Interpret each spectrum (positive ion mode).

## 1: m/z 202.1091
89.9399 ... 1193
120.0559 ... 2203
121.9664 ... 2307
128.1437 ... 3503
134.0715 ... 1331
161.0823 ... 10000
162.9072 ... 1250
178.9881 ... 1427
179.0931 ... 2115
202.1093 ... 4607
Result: The ion is C10H12N5+. Estimated probability 0.98. Retention time: 418 s.
Peak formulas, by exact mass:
- 202.1093 = C10H12N5+ precursor
- 161.0823 = C8H9N4+ (C2H3N lost)
- 134.0715 = C7H8N3+ (C3H4N2 lost)
- 120.0559 = C6H6N3+ (C4H6N2 lost)

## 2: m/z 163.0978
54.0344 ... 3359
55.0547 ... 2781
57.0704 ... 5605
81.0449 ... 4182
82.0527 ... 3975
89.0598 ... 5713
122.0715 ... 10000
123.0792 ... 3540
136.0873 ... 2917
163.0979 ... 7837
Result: The ion is C8H11N4+. Estimated probability 0.98. Retention time: 420 s.
Peak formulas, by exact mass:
- 163.0979 = C8H11N4+ precursor
- 136.0873 = C7H10N3+ (HCN lost)
- 123.0792 = C6H9N3+•
- 122.0715 = C6H8N3+ (C2H3N lost)
- 81.0449 = C4H5N2+ (C4H6N2 lost)
- 57.0704 = C4H9+ (C4H2N4 lost)
- 55.0547 = C4H7+ (C4H4N4 lost)
- 54.0344 = C3H4N+ (C5H7N3 lost)

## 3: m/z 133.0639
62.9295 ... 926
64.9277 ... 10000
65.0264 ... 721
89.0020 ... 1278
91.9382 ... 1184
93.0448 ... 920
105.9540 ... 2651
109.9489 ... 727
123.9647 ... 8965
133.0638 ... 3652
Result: Unassigned. Retention time: 421 s.

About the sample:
Mass spectrometer: Q Exactive
Study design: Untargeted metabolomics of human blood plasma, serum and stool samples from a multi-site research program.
Run type: blank
Title: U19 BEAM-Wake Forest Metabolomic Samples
Keywords: Serum, Plasma, Fecal
